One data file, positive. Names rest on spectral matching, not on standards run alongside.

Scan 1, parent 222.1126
mz:58.065 | i:256
mz:82.023 | i:83
mz:86.060 | i:80
mz:91.054 | i:81 | ann:C7H7+ loss of C5H9NO3
mz:97.089 | i:85
mz:111.044 | i:76 | ann:C6H7O2+ loss of C6H9NO
mz:119.049 | i:291 | ann:C8H7O+ loss of C4H9NO2
mz:122.054 | i:248
mz:135.044 | i:67 | ann:C8H7O2+ loss of C4H9NO
mz:135.080 | i:98 | ann:C9H11O+ loss of C3H5NO2
mz:145.065 | i:53 | ann:C10H9O+ loss of C2H7NO2
mz:162.091 | i:57 | ann:C10H12NO+ loss of C2H4O2
mz:163.039 | i:80 | ann:C9H7O3+ loss of C3H9N
mz:163.075 | i:74 | ann:C10H11O2+ loss of C2H5NO
mz:178.123 | i:350 | ann:C11H16NO+ loss of CO2
mz:180.102 | i:159 | ann:C10H14NO2+ loss of C2H2O
mz:181.086 | i:225 | ann:C10H13O3+ loss of C2H3N
mz:222.112 | i:999 | ann:C12H16NO3+ precursor
Result: The ion is C12H16NO3+. Confidence 1.00. Retention time: 0.4 min.

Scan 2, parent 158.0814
mz:69.070 | i:306 | ann:C5H9+ loss of C2H3NO3
mz:70.065 | i:917 | ann:C4H8N+ loss of C3H4O3
mz:95.049 | i:269 | ann:C6H7O+ loss of CH5NO2
mz:95.086 | i:265
mz:97.065 | i:346 | ann:C6H9O+ loss of CH3NO2
mz:98.060 | i:999 | ann:C5H8NO+ loss of C2H4O2
mz:99.044 | i:289 | ann:C5H7O2+ loss of C2H5NO
mz:106.992 | i:218
mz:111.044 | i:310 | ann:C6H7O2+ loss of CH5NO
mz:112.076 | i:808 | ann:C6H10NO+ loss of CH2O2
mz:113.060 | i:314 | ann:C6H9O2+ loss of CH3NO
mz:113.071 | i:355
mz:115.087 | i:443
mz:116.071 | i:447 | ann:C5H10NO2+ loss of C2H2O
mz:125.003 | i:675
mz:140.071 | i:909 | ann:C7H10NO2+ loss of H2O
mz:141.055 | i:239 | ann:C7H9O3+ loss of NH3
mz:158.081 | i:567 | ann:C7H12NO3+ precursor
Result: Likely formula C7H11NO3 ([M+H]+, ion C7H12NO3+). Confidence 0.74. Retention time: 0.4 min.
Structure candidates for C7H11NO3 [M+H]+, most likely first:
- N-acetylproline, CC(=O)N1CCCC1C(=O)O: 0.06
- 2-acetamidopent-2-enoic acid, CCC=C(NC(C)=O)C(=O)O: 0.04
- none of these: 0.90

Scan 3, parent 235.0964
mz:57.070 | i:114 | ann:C4H9+ loss of C9H6O4
mz:81.070 | i:97 | ann:C6H9+ loss of C7H6O4
mz:95.086 | i:113 | ann:C7H11+ loss of C6H4O4
mz:109.101 | i:78
mz:161.096 | i:174 | ann:C11H13O+ loss of C2H2O3
mz:163.148 | i:76
mz:174.068 | i:103 | ann:C11H10O2+•
mz:175.076 | i:289 | ann:C11H11O2+ loss of C2H4O2
mz:179.107 | i:175 | ann:C11H15O2+ loss of C2O2
mz:185.060 | i:144 | ann:C12H9O2+ loss of CH6O2
mz:189.055 | i:140 | ann:C11H9O3+ loss of C2H6O
mz:189.091 | i:339 | ann:C12H13O2+ loss of CH2O2
mz:191.070 | i:459 | ann:C11H11O3+ loss of C2H4O
mz:193.050 | i:391 | ann:C10H9O4+ loss of C3H6
mz:207.065 | i:222 | ann:C11H11O4+ loss of C2H4
mz:217.051 | i:292
mz:217.086 | i:930 | ann:C13H13O3+ loss of H2O
mz:235.096 | i:999 | ann:C13H15O4+ precursor
Result: Likely formula C13H14O4 ([M+H]+, ion C13H15O4+). Confidence 0.81. Retention time: 0.1 min.

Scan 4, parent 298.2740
mz:57.070 | i:999 | ann:C4H9+
mz:67.054 | i:276 | ann:C5H7+
mz:69.070 | i:733 | ann:C5H9+
mz:71.086 | i:899 | ann:C5H11+
mz:81.070 | i:563 | ann:C6H9+
mz:83.085 | i:661 | ann:C6H11+
mz:85.101 | i:361 | ann:C6H13+
mz:93.070 | i:250 | ann:C7H9+
mz:95.085 | i:666 | ann:C7H11+
mz:97.101 | i:462 | ann:C7H13+
mz:107.086 | i:198 | ann:C8H11+ loss of C10H25NO2
mz:109.101 | i:492 | ann:C8H13+ loss of C10H23NO2
mz:121.101 | i:229 | ann:C9H13+ loss of C9H23NO2
mz:123.117 | i:249 | ann:C9H15+ loss of C9H21NO2
mz:135.117 | i:285 | ann:C10H15+ loss of C8H21NO2
mz:239.237 | i:240 | ann:C16H31O+ loss of C2H5NO
mz:257.247 | i:569 | ann:C16H33O2+ loss of C2H3N
mz:279.232 | i:301
Result: The ion is C18H36NO2+. Confidence 1.00. Retention time: 0.2 min.

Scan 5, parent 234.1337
mz:74.060 | i:466
mz:79.054 | i:189 | ann:C6H7+ loss of C4H13NO5
mz:85.028 | i:189 | ann:C4H5O2+ loss of C6H15NO3
mz:95.049 | i:185 | ann:C6H7O+ loss of C4H13NO4
mz:97.065 | i:267 | ann:C6H9O+ loss of C4H11NO4
mz:115.076 | i:450 | ann:C6H11O2+ loss of C4H9NO3
mz:121.065 | i:251 | ann:C8H9O+ loss of C2H11NO4
mz:135.081 | i:186 | ann:C9H11O+ loss of CH9NO4
mz:137.060 | i:186 | ann:C8H9O2+ loss of C2H11NO3
mz:139.039 | i:162 | ann:C7H7O3+ loss of C3H13NO2
mz:139.075 | i:245 | ann:C8H11O2+ loss of C2H9NO3
mz:163.076 | i:315 | ann:C10H11O2+ loss of H9NO3
mz:175.075 | i:306
mz:181.086 | i:999 | ann:C10H13O3+ loss of 2 H2O + NH3
mz:189.091 | i:344
mz:191.070 | i:364
mz:199.097 | i:379 | ann:C10H15O4+ loss of H2O + NH3
mz:217.086 | i:940
Result: The ion is C10H20NO5+. Confidence 1.00. Retention time: 0.5 min.

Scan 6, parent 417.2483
mz:58.065 | i:456 | ann:C3H8N+
mz:115.087 | i:200 | ann:C5H11N2O+
mz:119.086 | i:176 | ann:C9H11+
mz:134.096 | i:999 | ann:C9H12N+
mz:143.082 | i:616 | ann:C6H11N2O2+
mz:156.102 | i:73 | ann:C8H14NO2+
mz:161.133 | i:136 | ann:C12H17+
mz:168.102 | i:171 | ann:C9H14NO2+
mz:170.118 | i:167 | ann:C9H16NO2+
mz:182.118 | i:134 | ann:C10H16NO2+
mz:200.092 | i:470 | ann:C9H14NO4+
mz:214.108 | i:239 | ann:C10H16NO4+
mz:215.111 | i:136
mz:238.156 | i:190 | ann:C12H20N3O2+ loss of C10H13NO2
mz:304.165 | i:216 | ann:C16H22N3O3+ loss of C6H11NO
mz:344.221 | i:86
mz:398.266 | i:385
mz:417.245 | i:77 | ann:C22H33N4O4+ precursor
Result: Likely formula C22H32N4O4 ([M+H]+, ion C22H33N4O4+). Likely class: Carboxylic acids and derivatives. Confidence 0.96. Retention time: 0.2 min.
Structure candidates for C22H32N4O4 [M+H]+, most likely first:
- CC(C)CC1N=C(O)C(C)N(C)C(=O)CN=C(O)C(Cc2ccccc2)N(C)C1=O: 0.11
- none of these: 0.89

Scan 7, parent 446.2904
mz:91.058 | i:183
mz:95.086 | i:79 | ann:C7H11+
mz:100.112 | i:150 | ann:C6H14N+
mz:105.070 | i:357 | ann:C8H9+
mz:109.101 | i:67 | ann:C8H13+
mz:119.085 | i:251 | ann:C9H11+
mz:161.132 | i:999 | ann:C12H17+
mz:171.117 | i:72 | ann:C13H15+
mz:186.113 | i:166 | ann:C9H16NO3+
mz:187.112 | i:68 | ann:C13H15O+
mz:189.128 | i:161 | ann:C13H17O+
mz:214.107 | i:274 | ann:C10H16NO4+
mz:243.174 | i:159 | ann:C17H23O+
mz:261.185 | i:271 | ann:C17H25O2+ loss of C9H15NO3
mz:360.029 | i:158
mz:428.280 | i:371 | ann:C26H38NO4+ loss of H2O
mz:429.286 | i:70
mz:446.290 | i:377 | ann:C26H40NO5+ precursor
Result: The ion is C26H40NO5+. Confidence 0.99. Retention time: 0.2 min.

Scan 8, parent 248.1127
mz:57.034 | i:434 | ann:C3H5O+ loss of C7H13NO5
mz:69.034 | i:984 | ann:C4H5O+ loss of C6H13NO5
mz:83.049 | i:774 | ann:C5H7O+ loss of C5H11NO5
mz:85.028 | i:408 | ann:C4H5O2+ loss of C6H13NO4
mz:95.049 | i:545 | ann:C6H7O+ loss of C4H11NO5
mz:99.044 | i:621 | ann:C5H7O2+ loss of C5H11NO4
mz:111.044 | i:473 | ann:C6H7O2+ loss of C4H11NO4
mz:123.044 | i:425 | ann:C7H7O2+ loss of C3H11NO4
mz:124.087 | i:407
mz:129.055 | i:999 | ann:C6H9O3+ loss of C4H9NO3
mz:139.039 | i:952 | ann:C7H7O3+ loss of C3H11NO3
mz:155.034 | i:565 | ann:C7H7O4+ loss of C3H11NO2
mz:167.070 | i:434 | ann:C9H11O3+ loss of CH7NO3
mz:177.055 | i:438 | ann:C10H9O3+ loss of H9NO3
mz:181.006 | i:586
mz:189.103 | i:803
mz:213.076 | i:630 | ann:C10H13O5+ loss of H2O + NH3
mz:231.113 | i:512
Result: Likely formula C10H14O6 ([M+NH4]+, ion C10H18NO6+). Confidence 0.93. Retention time: 0.5 min.

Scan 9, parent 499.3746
mz:81.070 | i:28
mz:84.081 | i:73 | ann:C5H10N+
mz:102.091 | i:248 | ann:C5H12NO+
mz:116.107 | i:863 | ann:C6H14NO+
mz:117.110 | i:30
mz:123.117 | i:106 | ann:C9H15+
mz:128.107 | i:22
mz:142.123 | i:49 | ann:C8H16NO+
mz:184.170 | i:188 | ann:C11H22NO+
mz:198.185 | i:46 | ann:C12H24NO+
mz:202.107 | i:36 | ann:C9H16NO4+
mz:302.196 | i:72 | ann:C15H28NO5+ loss of C12H23NO
mz:316.212 | i:22
mz:317.023 | i:37
mz:319.010 | i:292
mz:337.020 | i:24
mz:399.286 | i:50 | ann:C21H39N2O5+ loss of C6H12O
mz:499.375 | i:999 | ann:C27H51N2O6+ precursor
Result: Likely formula C27H50N2O6 ([M+H]+, ion C27H51N2O6+). Confidence 0.94. Retention time: 0.3 min.

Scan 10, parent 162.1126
mz:60.081 | i:135 | ann:C3H10N+ loss of C4H6O3
mz:69.034 | i:33 | ann:C4H5O+ loss of C3H11NO2
mz:70.065 | i:46 | ann:C4H8N+ loss of C3H8O3
mz:73.029 | i:30 | ann:C3H5O2+ loss of C4H11NO
mz:79.054 | i:27 | ann:C6H7+ loss of CH9NO3
mz:84.044 | i:32 | ann:C4H6NO+ loss of C3H10O2
mz:85.028 | i:60 | ann:C4H5O2+ loss of C3H11NO
mz:102.055 | i:79 | ann:C4H8NO2+ loss of C3H8O
mz:102.091 | i:39 | ann:C5H12NO+ loss of C2H4O2
mz:103.039 | i:170 | ann:C4H7O3+ loss of C3H9N
mz:105.070 | i:63
mz:110.012 | i:27
mz:117.070 | i:46
mz:119.018 | i:39
mz:120.066 | i:29 | ann:C4H10NO3+ loss of C3H6
mz:144.066 | i:159
mz:145.065 | i:30
mz:162.113 | i:999 | ann:C7H16NO3+ precursor
Result: The ion is C7H16NO3+. Confidence 0.98. Retention time: 0.3 min.

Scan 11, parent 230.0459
mz:70.065 | i:151 | ann:C4H8N+ loss of C3H5NaO4S
mz:73.029 | i:56 | ann:C3H5O2+ loss of C4H8NNaO2S
mz:85.028 | i:60 | ann:C4H5O2+ loss of C3H8NNaO2S
mz:100.076 | i:67 | ann:C5H10NO+ loss of C2H3NaO3S
mz:111.044 | i:40 | ann:C6H7O2+ loss of CH6NNaO2S
mz:114.066 | i:164
mz:116.071 | i:111 | ann:C5H10NO2+ loss of C2H3NaO2S
mz:122.058 | i:43 | ann:C5H9NNaO+ loss of C2H4O3S
mz:130.086 | i:38
mz:139.024 | i:135
mz:166.048 | i:999 | ann:C6H9NNaO3+ loss of CH4OS
mz:166.097 | i:45
mz:173.092 | i:43
mz:184.063 | i:74
mz:184.109 | i:49
mz:189.035 | i:77
mz:210.046 | i:43
mz:230.046 | i:850 | ann:C7H13NNaO4S+ precursor
Result: Likely formula C7H13NO4S ([M+Na]+, ion C7H13NNaO4S+). Likely class: Carboxylic acids and derivatives. Confidence 0.95. Retention time: 0.3 min.
Structure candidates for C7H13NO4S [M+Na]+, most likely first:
- N-Acetylmethionine sulfoxide, CC(=O)NC(CCS(C)=O)C(=O)O: 0.29
- none of these: 0.71

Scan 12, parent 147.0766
mz:69.034 | i:30
mz:72.081 | i:54
mz:84.044 | i:999 | ann:C4H6NO+ loss of CH5NO2
mz:84.081 | i:72
mz:85.028 | i:28 | ann:C4H5O2+ loss of CH6N2O
mz:85.048 | i:30
mz:101.071 | i:79 | ann:C4H9N2O+ loss of CH2O2
mz:102.055 | i:129 | ann:C4H8NO2+ loss of CH3NO
mz:130.050 | i:982 | ann:C5H8NO3+ loss of NH3
mz:130.087 | i:39
mz:131.053 | i:40
mz:147.077 | i:74 | ann:C5H11N2O3+ precursor
Result: Glutamine, C5H10N2O3, [M+H]+, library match (level 2). SMILES N=C(O)CCC(N)C(=O)O. Class: Organic acids and derivatives > Carboxylic acids and derivatives. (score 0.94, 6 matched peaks). Retention time: 0.3 min.

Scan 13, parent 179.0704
mz:57.034 | i:79 | ann:C3H5O+ loss of C7H6O2
mz:58.065 | i:75
mz:79.054 | i:65 | ann:C6H7+ loss of C4H4O3
mz:91.054 | i:96 | ann:C7H7+ loss of C3H4O3
mz:95.049 | i:411 | ann:C6H7O+ loss of C4H4O2
mz:105.070 | i:304 | ann:C8H9+ loss of C2H2O3
mz:107.049 | i:52 | ann:C7H7O+ loss of C3H4O2
mz:111.044 | i:47 | ann:C6H7O2+ loss of C4H4O
mz:119.049 | i:308 | ann:C8H7O+ loss of C2H4O2
mz:123.008 | i:69
mz:133.065 | i:400 | ann:C9H9O+ loss of CH2O2
mz:135.044 | i:78 | ann:C8H7O2+ loss of C2H4O
mz:137.060 | i:144 | ann:C8H9O2+ loss of C2H2O
mz:151.075 | i:115 | ann:C9H11O2+ loss of CO
mz:153.008 | i:92
mz:155.975 | i:136
mz:161.060 | i:646 | ann:C10H9O2+ loss of H2O
mz:179.070 | i:999 | ann:C10H11O3+ precursor
Result: The ion is C10H11O3+. Confidence 1.00. Retention time: 0.2 min.

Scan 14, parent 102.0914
mz:55.055 | i:261 | ann:C4H7+ loss of CH5NO
mz:56.050 | i:336 | ann:C3H6N+ loss of C2H6O
mz:56.058 | i:54
mz:57.034 | i:96 | ann:C3H5O+ loss of C2H7N
mz:57.070 | i:350 | ann:C4H9+ loss of CH3NO
mz:58.065 | i:37 | ann:C3H8N+ loss of C2H4O
mz:59.049 | i:71 | ann:C3H7O+ loss of C2H5N
mz:59.061 | i:143
mz:60.045 | i:92 | ann:C2H6NO+ loss of C3H6
mz:67.054 | i:27 | ann:C5H7+ loss of H2O + NH3
mz:74.060 | i:99 | ann:C3H8NO+ loss of C2H4
mz:75.044 | i:37
mz:83.049 | i:124
mz:84.081 | i:114 | ann:C5H10N+ loss of H2O
mz:85.028 | i:289
mz:85.065 | i:57 | ann:C5H9O+ loss of NH3
mz:87.068 | i:46
mz:102.091 | i:999 | ann:C5H12NO+ precursor
Result: The ion is C5H12NO+. Confidence 1.00. Retention time: 0.1 min.

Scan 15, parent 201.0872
mz:79.054 | i:50 | ann:C6H7+ loss of C2H6N2O4
mz:86.060 | i:67 | ann:C4H8NO+ loss of C4H5NO3
mz:93.070 | i:46 | ann:C7H9+ loss of CH4N2O4
mz:119.086 | i:47
mz:127.087 | i:75 | ann:C6H11N2O+ loss of C2H2O3
mz:137.096 | i:61
mz:139.073 | i:79
mz:139.087 | i:239 | ann:C7H11N2O+ loss of CH2O3
mz:140.071 | i:209 | ann:C7H10NO2+ loss of CH3NO2
mz:147.080 | i:42
mz:155.082 | i:999 | ann:C7H11N2O2+ loss of CH2O2
mz:156.085 | i:49
mz:157.097 | i:73 | ann:C7H13N2O2+ loss of CO2
mz:165.091 | i:165
mz:183.077 | i:866 | ann:C8H11N2O3+ loss of H2O
mz:183.101 | i:116
mz:184.080 | i:44
mz:201.088 | i:78 | ann:C8H13N2O4+ precursor
Result: Likely formula C8H12N2O4 ([M+H]+, ion C8H13N2O4+). Confidence 0.77. Retention time: 0.5 min.

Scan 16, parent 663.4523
mz:57.070 | i:125
mz:327.077 | i:112
mz:383.141 | i:350 | ann:C22H24O4P+
mz:384.144 | i:65
mz:439.203 | i:626 | ann:C26H32O4P+
mz:440.206 | i:102
mz:495.266 | i:999 | ann:C30H40O4P+ loss of C12H24
mz:496.269 | i:208
mz:551.329 | i:470 | ann:C34H48O4P+ loss of C8H16
mz:552.328 | i:90
mz:607.391 | i:400 | ann:C38H56O4P+ loss of C4H8
mz:608.395 | i:92
mz:663.452 | i:113 | ann:C42H64O4P+ precursor
Result: Tris(2,4-di-tert-butylphenyl)phosphate, C42H63O4P, [M+H]+, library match (level 2). SMILES CC(C)(C)c1ccc(OP(=O)(Oc2ccc(C(C)(C)C)cc2C(C)(C)C)Oc2ccc(C(C)(C)C)cc2C(C)(C)C)c(C(C)(C)C)c1. Compound class: Organic phosphoric acids and derivatives. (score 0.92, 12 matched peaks). Retention time: 0.1 min.

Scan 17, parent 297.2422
mz:55.055 | i:302 | ann:C4H7+
mz:57.070 | i:842 | ann:C4H9+
mz:67.054 | i:335 | ann:C5H7+
mz:69.070 | i:615 | ann:C5H9+
mz:71.086 | i:758 | ann:C5H11+
mz:81.070 | i:740 | ann:C6H9+
mz:83.086 | i:631 | ann:C6H11+
mz:85.101 | i:331 | ann:C6H13+
mz:93.070 | i:286 | ann:C7H9+
mz:95.086 | i:999 | ann:C7H11+
mz:97.101 | i:613 | ann:C7H13+
mz:99.080 | i:392 | ann:C6H11O+ loss of C12H22O2
mz:107.086 | i:335 | ann:C8H11+ loss of C10H22O3
mz:109.101 | i:626 | ann:C8H13+ loss of C10H20O3
mz:121.101 | i:459 | ann:C9H13+ loss of C9H20O3
mz:135.117 | i:329 | ann:C10H15+ loss of C8H18O3
mz:257.247 | i:315
mz:279.232 | i:899 | ann:C18H31O2+ loss of H2O
Result: The ion is C18H33O3+. Confidence 1.00. Retention time: 0.2 min.

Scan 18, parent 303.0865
mz:57.070 | i:23 | ann:C4H9+
mz:95.085 | i:28
mz:97.065 | i:46 | ann:C6H9O+
mz:107.086 | i:25 | ann:C8H11+ loss of C8H4O6
mz:113.060 | i:123 | ann:C6H9O2+ loss of C10H6O4
mz:130.041 | i:27 | ann:C9H6O+•
mz:135.117 | i:24
mz:161.132 | i:22
mz:213.091 | i:22 | ann:C14H13O2+ loss of C2H2O4
mz:229.087 | i:142 | ann:C14H13O3+ loss of C2H2O3
mz:257.080 | i:95 | ann:C15H13O4+ loss of CH2O2
mz:259.096 | i:22 | ann:C15H15O4+ loss of CO2
mz:273.075 | i:172 | ann:C15H13O5+ loss of CH2O
mz:274.079 | i:24
mz:275.054 | i:26 | ann:C14H11O6+ loss of C2H4
mz:285.076 | i:192 | ann:C16H13O5+ loss of H2O
mz:285.184 | i:59
mz:303.086 | i:999 | ann:C16H15O6+ precursor
Result: Likely formula C16H14O6 ([M+H]+, ion C16H15O6+). Confidence 0.91. Retention time: 0.2 min.

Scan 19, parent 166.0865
mz:79.054 | i:22
mz:84.960 | i:215
mz:93.070 | i:21
mz:102.970 | i:59
mz:107.049 | i:29
mz:120.081 | i:999 | ann:C8H10N+ loss of CH2O2
mz:120.981 | i:37
mz:121.084 | i:62
mz:131.049 | i:36
mz:138.055 | i:41 | ann:C7H8NO2+ loss of C2H4
mz:143.002 | i:21
mz:143.997 | i:23
mz:149.060 | i:28
mz:166.086 | i:88 | ann:C9H12NO2+ precursor
Result: The ion is C9H12NO2+. Confidence 1.00. Retention time: 0.4 min.

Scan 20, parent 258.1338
mz:62.060 | i:41 | ann:C2H8NO+ loss of C10H12O4
mz:72.045 | i:23
mz:74.060 | i:144 | ann:C3H8NO+ loss of C9H12O4
mz:83.049 | i:28
mz:88.076 | i:27
mz:97.029 | i:56 | ann:C5H5O2+ loss of C7H15NO3
mz:100.076 | i:62 | ann:C5H10NO+ loss of C7H10O4
mz:101.060 | i:26
mz:126.091 | i:131 | ann:C7H12NO+ loss of C5H8O4
mz:144.102 | i:999 | ann:C7H14NO2+ loss of C5H6O3
mz:145.106 | i:34
mz:162.113 | i:36
mz:212.038 | i:75
mz:213.091 | i:32
mz:231.066 | i:32
mz:241.086 | i:25
mz:258.134 | i:375 | ann:C12H20NO5+ precursor
Result: The ion is C12H20NO5+. Confidence 0.99. Retention time: 0.5 min.

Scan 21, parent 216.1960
mz:76.076 | i:212 | ann:C3H10NO+ loss of C9H16O
mz:84.081 | i:13
mz:85.065 | i:21 | ann:C5H9O+ loss of C7H17NO
mz:99.044 | i:8
mz:100.076 | i:16 | ann:C5H10NO+ loss of C7H16O
mz:102.091 | i:9
mz:116.107 | i:367 | ann:C6H14NO+ loss of C6H12O
mz:117.110 | i:10
mz:123.117 | i:15 | ann:C9H15+ loss of C3H11NO2
mz:139.073 | i:28
mz:140.076 | i:8
mz:151.073 | i:12
mz:159.065 | i:16
mz:160.133 | i:14
mz:216.196 | i:999 | ann:C12H26NO2+ precursor
Result: Likely formula C12H25NO2 ([M+H]+, ion C12H26NO2+). Confidence 0.98. Retention time: 0.3 min.
Structure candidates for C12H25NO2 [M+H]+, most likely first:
- 1-(2-hydroxypropyl)-2,2,6,6-tetramethylpiperidin-4-ol, CC(O)CN1C(C)(C)CC(O)CC1(C)C: 0.30
- 1-(3-hydroxypropyl)-2,2,6,6-tetramethylpiperidin-4-ol, CC1(C)CC(O)CC(C)(C)N1CCCO (in silico): 0.08
- 1-(2-methoxyethyl)-2,2,6,6-tetramethylpiperidin-4-ol, COCCN1C(C)(C)CC(O)CC1(C)C: 0.04
- none of these: 0.58

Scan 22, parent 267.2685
mz:55.055 | i:200 | ann:C4H7+
mz:57.070 | i:999 | ann:C4H9+
mz:67.054 | i:331 | ann:C5H7+
mz:69.070 | i:339 | ann:C5H9+ loss of C13H26O
mz:71.086 | i:833 | ann:C5H11+ loss of C13H24O
mz:81.070 | i:569 | ann:C6H9+ loss of C12H26O
mz:83.086 | i:381 | ann:C6H11+ loss of C12H24O
mz:85.101 | i:502 | ann:C6H13+ loss of C12H22O
mz:89.060 | i:93
mz:93.070 | i:132 | ann:C7H9+ loss of C11H26O
mz:95.086 | i:949 | ann:C7H11+ loss of C11H24O
mz:97.101 | i:337 | ann:C7H13+ loss of C11H22O
mz:109.101 | i:503 | ann:C8H13+ loss of C10H22O
mz:111.117 | i:95 | ann:C8H15+ loss of C10H20O
mz:123.117 | i:215 | ann:C9H15+ loss of C9H20O
mz:136.062 | i:173
mz:172.978 | i:154
mz:249.185 | i:102
Result: The ion is C18H35O+. Likely class: Fatty Acyls. Confidence 1.00. Retention time: 0.1 min.

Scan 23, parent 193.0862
mz:62.060 | i:30
mz:69.034 | i:36
mz:91.054 | i:25
mz:95.049 | i:123 | ann:C6H7O+ loss of C5H6O2
mz:105.070 | i:200 | ann:C8H9+ loss of C3H4O3
mz:119.049 | i:43 | ann:C8H7O+ loss of C3H6O2
mz:133.065 | i:191 | ann:C9H9O+ loss of C2H4O2
mz:135.044 | i:31
mz:151.039 | i:21
mz:151.075 | i:31
mz:161.060 | i:999 | ann:C10H9O2+ loss of CH4O
mz:162.063 | i:71
mz:165.103 | i:33
mz:174.055 | i:66
mz:175.076 | i:37
mz:193.087 | i:75 | ann:C11H13O3+ precursor
Result: The ion is C11H13O3+. Confidence 1.00. Retention time: 0.5 min.

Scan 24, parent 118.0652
mz:53.039 | i:42 | ann:C4H5+ loss of C4H3N
mz:55.055 | i:32
mz:57.034 | i:57
mz:57.070 | i:23
mz:58.065 | i:94
mz:59.073 | i:83
mz:60.045 | i:33
mz:65.039 | i:36
mz:69.034 | i:36
mz:72.044 | i:31
mz:72.081 | i:350
mz:85.048 | i:27
mz:91.054 | i:999 | ann:C7H7+ loss of HCN
mz:95.049 | i:102
mz:100.076 | i:37
mz:100.112 | i:44
mz:115.054 | i:22
mz:118.065 | i:361 | ann:C8H8N+ precursor
Result: The ion is C8H8N+. Confidence 1.00. Retention time: 0.4 min.

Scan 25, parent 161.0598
mz:55.018 | i:46 | ann:C3H3O+ loss of C7H6O
mz:60.081 | i:43
mz:69.034 | i:41 | ann:C4H5O+ loss of C6H4O
mz:70.065 | i:48
mz:79.054 | i:81 | ann:C6H7+ loss of C4H2O2
mz:91.054 | i:47 | ann:C7H7+ loss of C3H2O2
mz:102.055 | i:118
mz:103.039 | i:53
mz:103.054 | i:46 | ann:C8H7+ loss of C2H2O2
mz:105.070 | i:753 | ann:C8H9+ loss of C2O2
mz:106.073 | i:48
mz:115.054 | i:68 | ann:C9H7+ loss of CH2O2
mz:119.049 | i:56 | ann:C8H7O+ loss of C2H2O
mz:120.066 | i:41
mz:126.055 | i:49
mz:133.065 | i:388 | ann:C9H9O+ loss of CO
mz:144.066 | i:240
mz:161.060 | i:999 | ann:C10H9O2+ precursor
Result: The ion is C10H9O2+. Confidence 1.00. Retention time: 0.3 min.

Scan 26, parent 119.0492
mz:59.061 | i:29
mz:65.039 | i:38
mz:72.081 | i:65
mz:91.054 | i:999 | ann:C7H7+ loss of CO
mz:92.058 | i:50
mz:119.049 | i:485 | ann:C8H7O+ precursor
Result: The ion is C8H7O+. Confidence 0.99. Retention time: 0.1 min.
Structure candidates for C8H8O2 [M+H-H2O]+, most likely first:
- Phenylacetic acid, O=C(O)Cc1ccccc1: 0.30
- none of these: 0.70

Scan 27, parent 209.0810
mz:69.070 | i:153 | ann:C5H9+ loss of C6H4O4
mz:81.070 | i:158 | ann:C6H9+ loss of C5H4O4
mz:93.070 | i:173 | ann:C7H9+ loss of C4H4O4
mz:95.086 | i:194 | ann:C7H11+ loss of C4H2O4
mz:107.086 | i:186 | ann:C8H11+ loss of C3H2O4
mz:121.065 | i:218 | ann:C8H9O+ loss of C3H4O3
mz:121.101 | i:195 | ann:C9H13+ loss of C2O4
mz:135.080 | i:164 | ann:C9H11O+ loss of C2H2O3
mz:149.023 | i:175 | ann:C8H5O3+ loss of C3H8O
mz:149.060 | i:256 | ann:C9H9O2+ loss of C2H4O2
mz:151.039 | i:999 | ann:C8H7O3+ loss of C3H6O
mz:163.075 | i:203 | ann:C10H11O2+ loss of CH2O2
mz:163.112 | i:191
mz:167.070 | i:834 | ann:C9H11O3+ loss of C2H2O
mz:181.049 | i:194 | ann:C9H9O4+ loss of C2H4
mz:191.070 | i:691 | ann:C11H11O3+ loss of H2O
mz:191.106 | i:155
mz:209.081 | i:757 | ann:C11H13O4+ precursor
Result: The ion is C11H13O4+. Confidence 1.00. Retention time: 0.1 min.

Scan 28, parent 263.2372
mz:57.070 | i:108 | ann:C4H9+
mz:67.054 | i:160 | ann:C5H7+ loss of C13H24O
mz:81.070 | i:386 | ann:C6H9+ loss of C12H22O
mz:95.086 | i:419 | ann:C7H11+ loss of C11H20O
mz:109.101 | i:336 | ann:C8H13+ loss of C10H18O
mz:119.086 | i:125 | ann:C9H11+ loss of C9H20O
mz:121.101 | i:146 | ann:C9H13+ loss of C9H18O
mz:123.117 | i:160 | ann:C9H15+ loss of C9H16O
mz:133.101 | i:163 | ann:C10H13+ loss of C8H18O
mz:135.117 | i:133 | ann:C10H15+ loss of C8H16O
mz:147.117 | i:132 | ann:C11H15+ loss of C7H16O
mz:149.132 | i:112 | ann:C11H17+ loss of C7H14O
mz:161.133 | i:142 | ann:C12H17+ loss of C6H14O
mz:163.148 | i:107 | ann:C12H19+ loss of C6H12O
mz:217.050 | i:160
mz:219.065 | i:191
mz:245.226 | i:596 | ann:C18H29+ loss of H2O
mz:263.237 | i:999 | ann:C18H31O+ precursor
Result: The ion is C18H31O+. Likely class: Fatty Acyls. Confidence 1.00. Retention time: 0.1 min.

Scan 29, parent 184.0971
mz:69.070 | i:118 | ann:C5H9+ loss of C4H5NO3
mz:81.070 | i:196 | ann:C6H9+ loss of C3H5NO3
mz:95.049 | i:102 | ann:C6H7O+ loss of C3H7NO2
mz:95.086 | i:125 | ann:C7H11+ loss of C2H3NO3
mz:97.065 | i:214 | ann:C6H9O+ loss of C3H5NO2
mz:111.044 | i:112 | ann:C6H7O2+ loss of C3H7NO
mz:113.964 | i:155
mz:114.956 | i:126
mz:116.972 | i:111
mz:117.980 | i:190
mz:121.101 | i:137
mz:123.044 | i:136 | ann:C7H7O2+ loss of C2H7NO
mz:125.060 | i:297 | ann:C7H9O2+ loss of C2H5NO
mz:132.967 | i:126
mz:139.075 | i:361 | ann:C8H11O2+ loss of CH3NO
mz:161.970 | i:103
mz:167.070 | i:190 | ann:C9H11O3+ loss of NH3
mz:184.097 | i:999 | ann:C9H14NO3+ precursor
Result: The ion is C9H14NO3+. Confidence 1.00. Retention time: 0.1 min.

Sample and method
Organism: Alternaria
Mass spectrometer: Q Exactive
Run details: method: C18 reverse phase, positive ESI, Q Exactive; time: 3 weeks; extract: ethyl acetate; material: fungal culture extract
Study: Chemical and Genetic Fungal Diversity
Repository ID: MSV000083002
